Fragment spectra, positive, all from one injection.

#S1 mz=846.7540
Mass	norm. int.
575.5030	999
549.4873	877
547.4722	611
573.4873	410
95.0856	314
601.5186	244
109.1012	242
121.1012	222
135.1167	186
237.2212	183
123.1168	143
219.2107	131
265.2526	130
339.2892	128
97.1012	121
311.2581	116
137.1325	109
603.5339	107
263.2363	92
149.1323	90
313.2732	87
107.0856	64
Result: [M+NH4]+ of TG 50:3, C53H96O6 (rule-based lipid annotation). Retention 70.2 min.
Peak assignments: m/z 95.0856 C7H11+ | m/z 97.1012 C7H13+ | m/z 107.0856 C8H11+ | m/z 109.1012 C8H13+ | m/z 121.1012 C9H13+ | m/z 123.1168 C9H15+ | m/z 135.1167 C10H15+ | m/z 137.1325 C10H17+ | m/z 149.1323 C11H17+ | m/z 219.2107 C16H27+ | m/z 237.2212 C16H29O+ | m/z 263.2363 C18H31O+ | m/z 265.2526 C18H33O+ | m/z 311.2581 C19H35O3+ | m/z 313.2732 C19H37O3+ | m/z 339.2892 C21H39O3+ | m/z 547.4722 C35H63O4+ | m/z 549.4873 C35H65O4+ | m/z 573.4873 C37H65O4+ | m/z 575.5030 C37H67O4+ | m/z 601.5186 C39H69O4+ | m/z 603.5339 C39H71O4+

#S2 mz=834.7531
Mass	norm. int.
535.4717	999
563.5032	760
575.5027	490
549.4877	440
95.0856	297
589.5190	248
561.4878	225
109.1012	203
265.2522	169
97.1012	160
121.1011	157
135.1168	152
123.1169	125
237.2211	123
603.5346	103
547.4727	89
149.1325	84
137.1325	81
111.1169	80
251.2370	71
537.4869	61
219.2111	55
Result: Lipid: TG 49:2 (C52H96O6, [M+NH4]+). Retention 70.3 min.
Peak assignments: m/z 95.0856 C7H11+ | m/z 97.1012 C7H13+ | m/z 109.1012 C8H13+ | m/z 111.1169 C8H15+ | m/z 121.1011 C9H13+ | m/z 123.1169 C9H15+ | m/z 135.1168 C10H15+ | m/z 137.1325 C10H17+ | m/z 149.1325 C11H17+ | m/z 219.2111 C16H27+ | m/z 237.2211 C16H29O+ | m/z 251.2370 C17H31O+ | m/z 265.2522 C18H33O+ | m/z 535.4717 C34H63O4+ | m/z 537.4869 C34H65O4+ | m/z 547.4727 C35H63O4+ | m/z 549.4877 C35H65O4+ | m/z 561.4878 C36H65O4+ | m/z 563.5032 C36H67O4+ | m/z 575.5027 C37H67O4+ | m/z 589.5190 C38H69O4+ | m/z 603.5346 C39H71O4+

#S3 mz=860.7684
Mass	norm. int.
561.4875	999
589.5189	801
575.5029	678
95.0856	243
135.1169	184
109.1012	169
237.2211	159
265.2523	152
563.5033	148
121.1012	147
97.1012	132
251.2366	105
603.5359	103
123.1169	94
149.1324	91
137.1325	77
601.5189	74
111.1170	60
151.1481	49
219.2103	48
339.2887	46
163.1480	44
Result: Lipid: TG 51:3 (C54H98O6, [M+NH4]+). Retention 70.3 min.
Peak assignments: m/z 95.0856 C7H11+ | m/z 97.1012 C7H13+ | m/z 109.1012 C8H13+ | m/z 111.1170 C8H15+ | m/z 121.1012 C9H13+ | m/z 123.1169 C9H15+ | m/z 135.1169 C10H15+ | m/z 137.1325 C10H17+ | m/z 149.1324 C11H17+ | m/z 151.1481 C11H19+ | m/z 163.1480 C12H19+ | m/z 219.2103 C16H27+ | m/z 237.2211 C16H29O+ | m/z 251.2366 C17H31O+ | m/z 265.2523 C18H33O+ | m/z 339.2887 C21H39O3+ | m/z 561.4875 C36H65O4+ | m/z 563.5033 C36H67O4+ | m/z 575.5029 C37H67O4+ | m/z 589.5189 C38H69O4+ | m/z 601.5189 C39H69O4+ | m/z 603.5359 C39H71O4+

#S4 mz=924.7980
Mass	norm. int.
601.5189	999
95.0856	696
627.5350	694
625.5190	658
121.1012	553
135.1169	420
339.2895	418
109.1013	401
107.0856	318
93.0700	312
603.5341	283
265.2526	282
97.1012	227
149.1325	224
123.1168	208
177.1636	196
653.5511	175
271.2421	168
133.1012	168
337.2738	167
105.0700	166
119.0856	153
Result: Lipid: TG 56:6 (C59H102O6, [M+NH4]+). Sum composition; the individual chains are not resolved. Retention 70.7 min.
Peak assignments: m/z 93.0700 C7H9+ | m/z 95.0856 C7H11+ | m/z 97.1012 C7H13+ | m/z 105.0700 C8H9+ | m/z 107.0856 C8H11+ | m/z 109.1013 C8H13+ | m/z 119.0856 C9H11+ | m/z 121.1012 C9H13+ | m/z 123.1168 C9H15+ | m/z 133.1012 C10H13+ | m/z 135.1169 C10H15+ | m/z 149.1325 C11H17+ | m/z 177.1636 C13H21+ | m/z 265.2526 C18H33O+ | m/z 271.2421 C20H31+ | m/z 337.2738 C21H37O3+ | m/z 339.2895 C21H39O3+ | m/z 601.5189 C39H69O4+ | m/z 603.5341 C39H71O4+ | m/z 625.5190 C41H69O4+ | m/z 627.5350 C41H71O4+ | m/z 653.5511 C43H73O4+

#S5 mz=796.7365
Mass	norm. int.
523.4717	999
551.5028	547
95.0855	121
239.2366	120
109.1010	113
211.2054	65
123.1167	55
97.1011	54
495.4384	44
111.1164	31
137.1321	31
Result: [M+NH4]+ of TG 46:0, C49H94O6 (rule-based lipid annotation). Only the total of carbons and double bonds is known. Retention 70.7 min.
Peak assignments: m/z 95.0855 C7H11+ | m/z 97.1011 C7H13+ | m/z 109.1010 C8H13+ | m/z 123.1167 C9H15+ | m/z 211.2054 C14H27O+ | m/z 239.2366 C16H31O+ | m/z 495.4384 C31H59O4+ | m/z 523.4717 C33H63O4+ | m/z 551.5028 C35H67O4+

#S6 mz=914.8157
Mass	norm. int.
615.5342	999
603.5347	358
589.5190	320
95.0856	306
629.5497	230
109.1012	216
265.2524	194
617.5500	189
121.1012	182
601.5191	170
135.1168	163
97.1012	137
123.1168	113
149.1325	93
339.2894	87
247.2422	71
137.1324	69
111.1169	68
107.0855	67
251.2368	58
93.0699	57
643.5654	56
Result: Lipid: TG 55:4 (C58H104O6, [M+NH4]+). Sum composition; the individual chains are not resolved. Retention 71.3 min.
Peak assignments: m/z 93.0699 C7H9+ | m/z 95.0856 C7H11+ | m/z 97.1012 C7H13+ | m/z 107.0855 C8H11+ | m/z 109.1012 C8H13+ | m/z 111.1169 C8H15+ | m/z 121.1012 C9H13+ | m/z 123.1168 C9H15+ | m/z 135.1168 C10H15+ | m/z 137.1324 C10H17+ | m/z 149.1325 C11H17+ | m/z 247.2422 C18H31+ | m/z 251.2368 C17H31O+ | m/z 265.2524 C18H33O+ | m/z 339.2894 C21H39O3+ | m/z 589.5190 C38H69O4+ | m/z 601.5191 C39H69O4+ | m/z 603.5347 C39H71O4+ | m/z 615.5342 C40H71O4+ | m/z 617.5500 C40H73O4+ | m/z 629.5497 C41H73O4+ | m/z 643.5654 C42H75O4+

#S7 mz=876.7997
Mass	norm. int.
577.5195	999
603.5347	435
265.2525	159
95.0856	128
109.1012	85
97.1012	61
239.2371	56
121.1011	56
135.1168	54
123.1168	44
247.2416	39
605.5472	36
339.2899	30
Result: triacylglycerol; TG 52:2; C55H102O6; [M+NH4]+. Retention 71.4 min.
Peak assignments: m/z 95.0856 C7H11+ | m/z 97.1012 C7H13+ | m/z 109.1012 C8H13+ | m/z 121.1011 C9H13+ | m/z 123.1168 C9H15+ | m/z 135.1168 C10H15+ | m/z 239.2371 C16H31O+ | m/z 265.2525 C18H33O+ | m/z 577.5195 C37H69O4+ | m/z 603.5347 C39H71O4+

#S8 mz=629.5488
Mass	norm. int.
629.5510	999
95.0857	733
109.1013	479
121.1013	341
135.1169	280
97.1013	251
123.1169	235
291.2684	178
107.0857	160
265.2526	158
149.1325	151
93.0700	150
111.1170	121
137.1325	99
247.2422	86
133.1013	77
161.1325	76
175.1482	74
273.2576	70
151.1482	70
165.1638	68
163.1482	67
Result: Best ion formula, uncertain: C41H73O4+. Retention 71.7 min.
Peak assignments: m/z 93.0700 C7H9+ | m/z 95.0857 C7H11+ | m/z 97.1013 C7H13+ | m/z 107.0857 C8H11+ | m/z 109.1013 C8H13+ | m/z 111.1170 C8H15+ | m/z 121.1013 C9H13+ | m/z 123.1169 C9H15+ | m/z 133.1013 C10H13+ | m/z 135.1169 C10H15+ | m/z 137.1325 C10H17+ | m/z 149.1325 C11H17+ | m/z 151.1482 C11H19+ | m/z 161.1325 C12H17+ | m/z 163.1482 C12H19+ | m/z 165.1638 C12H21+ | m/z 175.1482 C13H19+ | m/z 247.2422 C18H31+ | m/z 265.2526 C18H33O+ | m/z 273.2576 C20H33+ | m/z 291.2684 C20H35O+ | m/z 629.5510 C41H73O4+ (precursor)

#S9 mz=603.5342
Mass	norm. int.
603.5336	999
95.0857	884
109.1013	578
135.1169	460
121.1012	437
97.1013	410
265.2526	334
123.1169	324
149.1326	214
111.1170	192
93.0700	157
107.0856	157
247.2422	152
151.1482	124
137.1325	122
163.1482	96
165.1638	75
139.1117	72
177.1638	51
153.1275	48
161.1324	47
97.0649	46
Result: The ion is C39H71O4+. Class: Glycerolipids. Retention 71.8 min.
Peak assignments: m/z 93.0700 C7H9+ | m/z 95.0857 C7H11+ | m/z 97.0649 C6H9O+ | m/z 97.1013 C7H13+ | m/z 107.0856 C8H11+ | m/z 109.1013 C8H13+ | m/z 111.1170 C8H15+ | m/z 121.1012 C9H13+ | m/z 123.1169 C9H15+ | m/z 135.1169 C10H15+ | m/z 137.1325 C10H17+ | m/z 139.1117 C9H15O+ | m/z 149.1326 C11H17+ | m/z 151.1482 C11H19+ | m/z 153.1275 C10H17O+ | m/z 161.1324 C12H17+ | m/z 163.1482 C12H19+ | m/z 165.1638 C12H21+ | m/z 177.1638 C13H21+ | m/z 247.2422 C18H31+ | m/z 265.2526 C18H33O+ | m/z 603.5336 C39H71O4+ (precursor)

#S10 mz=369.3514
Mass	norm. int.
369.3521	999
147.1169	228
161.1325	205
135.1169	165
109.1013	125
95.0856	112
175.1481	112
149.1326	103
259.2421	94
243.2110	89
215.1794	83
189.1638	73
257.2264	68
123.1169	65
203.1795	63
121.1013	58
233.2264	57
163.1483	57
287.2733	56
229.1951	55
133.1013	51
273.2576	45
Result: The ion is C27H45+. Class: Steroids and steroid derivatives. Retention 71.8 min.
Peak assignments: m/z 95.0856 C7H11+ | m/z 109.1013 C8H13+ | m/z 121.1013 C9H13+ | m/z 123.1169 C9H15+ | m/z 133.1013 C10H13+ | m/z 135.1169 C10H15+ | m/z 147.1169 C11H15+ | m/z 149.1326 C11H17+ | m/z 161.1325 C12H17+ | m/z 163.1483 C12H19+ | m/z 175.1481 C13H19+ | m/z 189.1638 C14H21+ | m/z 203.1795 C15H23+ | m/z 215.1794 C16H23+ | m/z 229.1951 C17H25+ | m/z 233.2264 C17H29+ | m/z 243.2110 C18H27+ | m/z 257.2264 C19H29+ | m/z 259.2421 C19H31+ | m/z 273.2576 C20H33+ | m/z 287.2733 C21H35+ | m/z 369.3521 C27H45+ (precursor)

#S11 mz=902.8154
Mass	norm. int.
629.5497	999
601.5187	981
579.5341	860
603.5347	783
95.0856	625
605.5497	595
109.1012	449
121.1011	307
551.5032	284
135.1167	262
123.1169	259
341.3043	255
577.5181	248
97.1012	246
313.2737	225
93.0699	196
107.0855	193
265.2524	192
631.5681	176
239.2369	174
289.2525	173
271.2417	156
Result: [M+NH4]+ of TG 54:3, C57H104O6 (rule-based lipid annotation). Retention 71.9 min.
Peak assignments: m/z 93.0699 C7H9+ | m/z 95.0856 C7H11+ | m/z 97.1012 C7H13+ | m/z 107.0855 C8H11+ | m/z 109.1012 C8H13+ | m/z 121.1011 C9H13+ | m/z 123.1169 C9H15+ | m/z 135.1167 C10H15+ | m/z 239.2369 C16H31O+ | m/z 265.2524 C18H33O+ | m/z 271.2417 C20H31+ | m/z 289.2525 C20H33O+ | m/z 313.2737 C19H37O3+ | m/z 341.3043 C21H41O3+ | m/z 551.5032 C35H67O4+ | m/z 577.5181 C37H69O4+ | m/z 579.5341 C37H71O4+ | m/z 601.5187 C39H69O4+ | m/z 603.5347 C39H71O4+ | m/z 605.5497 C39H73O4+ | m/z 629.5497 C41H73O4+ | m/z 631.5681 C41H75O4+

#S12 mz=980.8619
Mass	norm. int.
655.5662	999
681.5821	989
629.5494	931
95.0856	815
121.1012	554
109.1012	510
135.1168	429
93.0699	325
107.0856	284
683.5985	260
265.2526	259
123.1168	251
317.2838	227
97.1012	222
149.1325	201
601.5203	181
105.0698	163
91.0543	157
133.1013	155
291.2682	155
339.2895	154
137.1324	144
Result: Lipid: TG 60:6 (C63H110O6, [M+NH4]+). Sum composition; the individual chains are not resolved. Retention 71.9 min.
Peak assignments: m/z 91.0543 C7H7+ | m/z 93.0699 C7H9+ | m/z 95.0856 C7H11+ | m/z 97.1012 C7H13+ | m/z 105.0698 C8H9+ | m/z 107.0856 C8H11+ | m/z 109.1012 C8H13+ | m/z 121.1012 C9H13+ | m/z 123.1168 C9H15+ | m/z 133.1013 C10H13+ | m/z 135.1168 C10H15+ | m/z 137.1324 C10H17+ | m/z 149.1325 C11H17+ | m/z 265.2526 C18H33O+ | m/z 291.2682 C20H35O+ | m/z 317.2838 C22H37O+ | m/z 339.2895 C21H39O3+ | m/z 601.5203 C39H69O4+ | m/z 629.5494 C41H73O4+ | m/z 655.5662 C43H75O4+ | m/z 681.5821 C45H77O4+ | m/z 683.5985 C45H79O4+

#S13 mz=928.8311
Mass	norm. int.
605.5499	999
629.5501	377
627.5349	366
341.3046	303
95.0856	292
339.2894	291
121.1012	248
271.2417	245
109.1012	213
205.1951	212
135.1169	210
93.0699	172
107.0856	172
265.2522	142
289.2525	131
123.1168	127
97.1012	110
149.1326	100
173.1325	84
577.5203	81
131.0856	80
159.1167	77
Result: triacylglycerol; TG 56:4; C59H106O6; [M+NH4]+. Retention 72.0 min.
Peak assignments: m/z 93.0699 C7H9+ | m/z 95.0856 C7H11+ | m/z 97.1012 C7H13+ | m/z 107.0856 C8H11+ | m/z 109.1012 C8H13+ | m/z 121.1012 C9H13+ | m/z 123.1168 C9H15+ | m/z 131.0856 C10H11+ | m/z 135.1169 C10H15+ | m/z 149.1326 C11H17+ | m/z 159.1167 C12H15+ | m/z 173.1325 C13H17+ | m/z 205.1951 C15H25+ | m/z 265.2522 C18H33O+ | m/z 271.2417 C20H31+ | m/z 289.2525 C20H33O+ | m/z 339.2894 C21H39O3+ | m/z 341.3046 C21H41O3+ | m/z 577.5203 C37H69O4+ | m/z 605.5499 C39H73O4+ | m/z 627.5349 C41H71O4+ | m/z 629.5501 C41H73O4+

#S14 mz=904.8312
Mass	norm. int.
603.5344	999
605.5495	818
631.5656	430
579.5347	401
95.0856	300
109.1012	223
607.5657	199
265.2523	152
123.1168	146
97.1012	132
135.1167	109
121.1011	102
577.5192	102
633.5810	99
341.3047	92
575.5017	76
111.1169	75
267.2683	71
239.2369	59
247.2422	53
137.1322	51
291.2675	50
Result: Lipid: TG 54:2 (C57H106O6, [M+NH4]+). Retention 72.4 min.
Peak assignments: m/z 95.0856 C7H11+ | m/z 97.1012 C7H13+ | m/z 109.1012 C8H13+ | m/z 111.1169 C8H15+ | m/z 121.1011 C9H13+ | m/z 123.1168 C9H15+ | m/z 135.1167 C10H15+ | m/z 137.1322 C10H17+ | m/z 239.2369 C16H31O+ | m/z 247.2422 C18H31+ | m/z 265.2523 C18H33O+ | m/z 267.2683 C18H35O+ | m/z 291.2675 C20H35O+ | m/z 341.3047 C21H41O3+ | m/z 575.5017 C37H67O4+ | m/z 577.5192 C37H69O4+ | m/z 579.5347 C37H71O4+ | m/z 603.5344 C39H71O4+ | m/z 605.5495 C39H73O4+ | m/z 607.5657 C39H75O4+ | m/z 631.5656 C41H75O4+ | m/z 633.5810 C41H77O4+

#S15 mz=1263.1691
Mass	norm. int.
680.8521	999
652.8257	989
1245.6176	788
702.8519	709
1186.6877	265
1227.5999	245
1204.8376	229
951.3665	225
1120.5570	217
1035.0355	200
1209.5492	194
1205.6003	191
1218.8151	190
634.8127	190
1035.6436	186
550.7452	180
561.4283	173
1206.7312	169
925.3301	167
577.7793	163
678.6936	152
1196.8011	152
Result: Unknown. Retention 72.5 min.

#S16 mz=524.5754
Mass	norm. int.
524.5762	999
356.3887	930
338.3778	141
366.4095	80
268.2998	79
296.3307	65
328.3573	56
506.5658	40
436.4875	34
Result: The ion is C35H74NO+. Class: Organonitrogen compounds. Retention 72.8 min.
Peak assignments: m/z 268.2998 C18H38N+ | m/z 296.3307 C20H42N+ | m/z 328.3573 C21H46NO+ | m/z 338.3778 C23H48N+ | m/z 356.3887 C23H50NO+ | m/z 366.4095 C25H52N+ | m/z 506.5658 C35H72N+ | m/z 524.5762 C35H74NO+ (precursor)

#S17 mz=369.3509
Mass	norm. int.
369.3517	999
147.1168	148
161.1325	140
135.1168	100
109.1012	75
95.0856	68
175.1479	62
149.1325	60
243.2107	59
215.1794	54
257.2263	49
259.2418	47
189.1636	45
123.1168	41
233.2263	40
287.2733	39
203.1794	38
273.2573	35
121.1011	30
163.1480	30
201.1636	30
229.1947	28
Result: The ion is C27H45+. Class: Steroids and steroid derivatives. Retention 72.8 min.
Peak assignments: m/z 95.0856 C7H11+ | m/z 109.1012 C8H13+ | m/z 121.1011 C9H13+ | m/z 123.1168 C9H15+ | m/z 135.1168 C10H15+ | m/z 147.1168 C11H15+ | m/z 149.1325 C11H17+ | m/z 161.1325 C12H17+ | m/z 163.1480 C12H19+ | m/z 175.1479 C13H19+ | m/z 189.1636 C14H21+ | m/z 201.1636 C15H21+ | m/z 203.1794 C15H23+ | m/z 215.1794 C16H23+ | m/z 229.1947 C17H25+ | m/z 233.2263 C17H29+ | m/z 243.2107 C18H27+ | m/z 257.2263 C19H29+ | m/z 259.2418 C19H31+ | m/z 273.2573 C20H33+ | m/z 287.2733 C21H35+ | m/z 369.3517 C27H45+ (precursor)

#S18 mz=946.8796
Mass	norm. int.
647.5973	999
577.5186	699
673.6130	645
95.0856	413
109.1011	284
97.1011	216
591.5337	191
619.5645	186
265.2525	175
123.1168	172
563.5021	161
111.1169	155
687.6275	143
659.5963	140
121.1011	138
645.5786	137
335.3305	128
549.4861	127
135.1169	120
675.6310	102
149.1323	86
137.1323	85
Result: Lipid: TG 57:2 (C60H112O6, [M+NH4]+). Retention 73.0 min.
Peak assignments: m/z 95.0856 C7H11+ | m/z 97.1011 C7H13+ | m/z 109.1011 C8H13+ | m/z 111.1169 C8H15+ | m/z 121.1011 C9H13+ | m/z 123.1168 C9H15+ | m/z 135.1169 C10H15+ | m/z 137.1323 C10H17+ | m/z 149.1323 C11H17+ | m/z 265.2525 C18H33O+ | m/z 335.3305 C23H43O+ | m/z 549.4861 C35H65O4+ | m/z 563.5021 C36H67O4+ | m/z 577.5186 C37H69O4+ | m/z 591.5337 C38H71O4+ | m/z 619.5645 C40H75O4+ | m/z 645.5786 C42H77O4+ | m/z 647.5973 C42H79O4+ | m/z 659.5963 C43H79O4+ | m/z 673.6130 C44H81O4+ | m/z 675.6310 C44H83O4+ | m/z 687.6275 C45H83O4+

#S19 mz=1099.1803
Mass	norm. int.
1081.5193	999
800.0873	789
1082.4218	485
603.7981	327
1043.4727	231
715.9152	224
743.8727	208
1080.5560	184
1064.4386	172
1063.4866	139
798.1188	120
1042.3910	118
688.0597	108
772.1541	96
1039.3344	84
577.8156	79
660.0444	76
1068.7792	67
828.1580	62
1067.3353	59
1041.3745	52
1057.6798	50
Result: No annotation. Retention 75.5 min.

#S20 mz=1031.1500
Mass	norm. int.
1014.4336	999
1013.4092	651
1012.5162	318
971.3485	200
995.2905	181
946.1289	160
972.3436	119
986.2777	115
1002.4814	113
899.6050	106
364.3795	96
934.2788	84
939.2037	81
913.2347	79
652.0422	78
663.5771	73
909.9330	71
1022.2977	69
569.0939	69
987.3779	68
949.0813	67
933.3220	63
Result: No annotation. Retention 77.3 min.

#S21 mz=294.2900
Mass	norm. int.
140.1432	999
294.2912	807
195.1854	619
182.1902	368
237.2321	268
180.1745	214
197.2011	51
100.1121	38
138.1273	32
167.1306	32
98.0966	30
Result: C18H36N3+; most likely C18H35N3 as [M+H]+. No structure assigned. Retention 81.7 min.
Peak assignments: m/z 140.1432 C9H18N+ | m/z 180.1745 C12H22N+ | m/z 182.1902 C12H24N+ | m/z 195.1854 C12H23N2+ | m/z 197.2011 C12H25N2+ | m/z 237.2321 C15H29N2+ | m/z 294.2912 C18H36N3+ (precursor)

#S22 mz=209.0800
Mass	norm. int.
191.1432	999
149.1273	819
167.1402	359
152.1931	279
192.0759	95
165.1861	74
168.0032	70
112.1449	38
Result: Unassigned. Retention 83.7 min.

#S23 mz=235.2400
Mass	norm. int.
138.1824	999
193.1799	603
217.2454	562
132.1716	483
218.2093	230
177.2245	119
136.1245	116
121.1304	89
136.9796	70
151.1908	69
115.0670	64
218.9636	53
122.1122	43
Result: No annotation. Retention 84.8 min.

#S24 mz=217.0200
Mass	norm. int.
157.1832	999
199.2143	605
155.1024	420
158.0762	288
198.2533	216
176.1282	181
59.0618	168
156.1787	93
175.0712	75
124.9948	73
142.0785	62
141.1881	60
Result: Unknown. Retention 85.8 min.

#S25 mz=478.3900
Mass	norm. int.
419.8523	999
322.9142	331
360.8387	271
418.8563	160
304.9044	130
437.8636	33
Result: No annotation. Retention 87.7 min.

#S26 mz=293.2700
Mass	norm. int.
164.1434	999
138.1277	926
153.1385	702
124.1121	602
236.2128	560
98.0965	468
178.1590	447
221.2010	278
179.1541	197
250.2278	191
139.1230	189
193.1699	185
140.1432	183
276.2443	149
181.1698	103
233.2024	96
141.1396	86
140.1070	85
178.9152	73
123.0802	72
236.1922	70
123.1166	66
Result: C17H33N4+; most likely C17H32N4 as [M+H]+. No structure assigned. Retention 88.1 min.
Peak assignments: m/z 98.0965 C6H12N+ | m/z 123.1166 C9H15+ | m/z 124.1121 C8H14N+ | m/z 138.1277 C9H16N+ | m/z 139.1230 C8H15N2+ | m/z 140.1432 C9H18N+ | m/z 141.1396 C8H17N2+ | m/z 153.1385 C9H17N2+ | m/z 164.1434 C11H18N+ | m/z 178.1590 C12H20N+ | m/z 179.1541 C11H19N2+ | m/z 181.1698 C11H21N2+ | m/z 193.1699 C12H21N2+ | m/z 221.2010 C14H25N2+ | m/z 233.2024 C15H25N2+ | m/z 236.2128 C14H26N3+ | m/z 250.2278 C15H28N3+ | m/z 276.2443 C17H30N3+

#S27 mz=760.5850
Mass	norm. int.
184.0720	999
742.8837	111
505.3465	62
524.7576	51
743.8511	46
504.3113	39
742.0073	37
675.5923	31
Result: phosphatidylcholine; PC 34:1; C42H82NO8P; [M+H]+. Retention 89.1 min.
Peak assignments: m/z 184.0720 C9H12O4+•

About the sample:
Organism: Homo sapiens
Acquired on: LTQ Orbitrap Velos
Preparation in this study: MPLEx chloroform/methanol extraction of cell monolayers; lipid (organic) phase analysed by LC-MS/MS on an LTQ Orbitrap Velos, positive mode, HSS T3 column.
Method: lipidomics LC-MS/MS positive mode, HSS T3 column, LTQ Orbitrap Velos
Treatment: mock infection
Time: 48 h
Material: primary human airway epithelial cells
Title: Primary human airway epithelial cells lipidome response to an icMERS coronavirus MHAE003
